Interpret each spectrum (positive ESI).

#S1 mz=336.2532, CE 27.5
57.034 11 C3H5O+
62.061 100 C2H8NO+
67.055 12 C5H7+
79.055 11 C6H7+
81.071 11 C6H9+
91.055 17 C7H7+
93.071 13 C7H9+
95.086 10 C7H11+
105.070 15 C8H9+
107.086 9 C8H11+
117.070 9 C9H9+
119.086 13 C9H11+
131.086 9 C10H11+
133.101 6 C10H13+
145.101 9 C11H13+ (C9H21NO3 lost)
159.117 8 C12H15+ (C8H19NO3 lost)
185.133 10
262.217 7 C17H28NO+ (C3H6O2 lost)
275.201 6 C18H27O2+ (C2H7NO lost)
280.228 7 C17H30NO2+ (C3H4O lost)
318.243 34 C20H32NO2+ (H2O lost)
336.255 9 C20H34NO3+ (precursor)
Call: Composition C20H34NO3+; not identified further. Confidence 1.00.

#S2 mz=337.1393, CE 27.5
57.034 7 C3H5O+
69.034 12 C4H5O+
85.029 41 C4H5O2+
97.029 12 C5H5O2+
118.065 20 C8H8N+
127.039 8 C6H7O3+
130.065 49 C9H8N+
132.045 46 C8H6NO+
135.044 6 C8H7O2+
144.081 16 C10H10N+ (C6H11NO6 lost)
146.060 54 C9H8NO+ (C7H13NO5 lost)
157.076 29 C10H9N2+ (C6H12O6 lost)
158.060 48 C10H8NO+ (C6H13NO5 lost)
163.039 24 C9H7O3+ (C7H14N2O3 lost)
174.055 73 C10H8NO2+ (C6H13NO4 lost)
175.087 56 C10H11N2O+ (C6H10O5 lost)
186.079 7
187.088 11
199.087 9 C12H11N2O+ (C4H10O5 lost)
200.071 20 C12H10NO2+ (C4H11NO4 lost)
217.097 100 C12H13N2O2+ (C4H8O4 lost)
337.140 16 C16H21N2O6+ (precursor)
Call: Likely formula C16H20N2O6 ([M+H]+, ion C16H21N2O6+). Confidence 0.90.

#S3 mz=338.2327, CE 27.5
69.071 10 C5H9+
81.071 6 C6H9+
86.097 100 C5H12N+
91.055 8 C7H7+
93.070 10 C7H9+
105.070 10 C8H9+
109.065 7 C7H9O+
128.107 5 C7H14NO+
133.101 13 C10H13+
146.118 31 C7H16NO2+ (C12H16O2 lost)
147.117 7 C11H15+ (C8H17NO4 lost)
151.112 32 C10H15O+ (C9H17NO3 lost)
177.055 5 C10H9O3+ (C9H23NO lost)
260.201 6 C17H26NO+ (C2H6O3 lost)
278.212 32 C17H28NO2+ (C2H4O2 lost)
338.233 15 C19H32NO4+ (precursor)
Call: Likely formula C19H31NO4 ([M+H]+, ion C19H32NO4+). Likely class: Carboxylic acids and derivatives. Confidence 0.99.
Candidates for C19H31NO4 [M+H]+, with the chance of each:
  CCC=CCC1C(=O)CCC1CC(=O)NC(C(=O)OC)C(C)CC (in silico) (0.13)
  not listed (0.87)

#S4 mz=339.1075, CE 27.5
69.034 5 C4H5O+
89.039 5 C7H5+
117.034 18 C8H5O+
145.028 50 C9H5O2+ (C7H14O6 lost)
149.060 6 C9H9O2+ (C7H10O6 lost)
177.055 100 C10H9O3+ (C6H10O5 lost)
339.107 5 C16H19O8+ (precursor)
Call: Composition C16H19O8+; not identified further. Likely class: Cinnamic acids and derivatives. Confidence 1.00.

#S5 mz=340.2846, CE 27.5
55.055 14 C4H7+
57.071 6 C4H9+
60.045 33 C2H6NO+
67.055 11 C5H7+
69.071 24 C5H9+
81.071 16 C6H9+
83.086 16 C6H11+
91.055 4 C7H7+
95.086 13 C7H11+
97.102 9 C7H13+
105.070 4 C8H9+
107.086 4 C8H11+
109.102 9 C8H13+
119.086 6 C9H11+
123.117 4 C9H15+
142.159 12 C9H20N+ (C11H18O3 lost)
154.123 5 C9H16NO+ (C11H22O2 lost)
245.228 4 C18H29+ (C2H9NO3 lost)
263.237 5 C18H31O+ (C2H7NO2 lost)
280.263 13 C18H34NO+ (C2H4O2 lost)
298.274 12 C18H36NO2+ (C2H2O lost)
340.285 100 C20H38NO3+ (precursor)
Call: Composition C20H38NO3+; not identified further. Confidence 1.00.

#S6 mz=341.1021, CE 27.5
65.040 5 C5H5+
81.070 5 C6H9+
91.055 100 C7H7+
95.086 4 C7H11+
100.113 6
137.060 23 C8H9O2+
145.029 5 C9H5O2+ (C10H12O4 lost)
167.070 4 C9H11O3+ (C10H6O3 lost)
175.076 4 C11H11O2+ (C8H6O4 lost)
177.055 8 C10H9O3+ (C9H8O3 lost)
178.058 6
179.059 7
187.075 10 C12H11O2+ (C7H6O4 lost)
219.081 4 C16H11O+ (C3H6O5 lost)
233.043 6
265.086 5 C17H13O3+ (C2H4O3 lost)
293.081 11 C18H13O4+ (CH4O2 lost)
309.112 9
323.091 14 C19H15O5+ (H2O lost)
323.128 4
341.102 22 C19H17O6+ (precursor)
Call: Composition C19H17O6+; not identified further. Confidence 0.95.

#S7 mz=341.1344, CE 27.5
57.034 5 C3H5O+
69.034 13 C4H5O+
133.076 18 C8H9N2+
145.076 27 C9H9N2+ (C6H12O7 lost)
163.087 76 C9H11N2O+ (C6H10O6 lost)
179.034 25 C9H7O4+ (C6H14N2O3 lost)
207.077 100 C10H11N2O3+ (C5H10O4 lost)
279.134 13 C14H19N2O4+ (CH2O3 lost)
297.145 53 C14H21N2O5+ (CO2 lost)
323.124 7 C15H19N2O6+ (H2O lost)
341.134 83 C15H21N2O7+ (precursor)
Call: Likely formula C15H20N2O7 ([M+H]+, ion C15H21N2O7+). Confidence 0.80.

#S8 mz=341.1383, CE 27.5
81.034 8 C5H5O+
123.044 17 C7H7O2+
137.023 100 C7H5O3+
147.044 6 C9H7O2+ (C11H14O3 lost)
155.034 4 C7H7O4+ (C13H14O lost)
163.039 17 C9H7O3+ (C11H14O2 lost)
167.086 5 C13H11+ (C7H10O5 lost)
171.081 12 C12H11O+ (C8H10O4 lost)
185.097 4 C13H13O+ (C7H8O4 lost)
195.080 27 C14H11O+ (C6H10O4 lost)
213.091 18 C14H13O2+ (C6H8O3 lost)
305.117 9 C20H17O3+ (2 H2O lost)
323.128 57 C20H19O4+ (H2O lost)
Call: Likely formula C20H20O5 ([M+H]+, ion C20H21O5+). Confidence 0.94.

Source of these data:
Source given for the study: Wisteria sinensis
Instrument: Q Exactive
Dataset: Reference metabolome of Wisteria sinensis, several tissues, redundant spectra removed
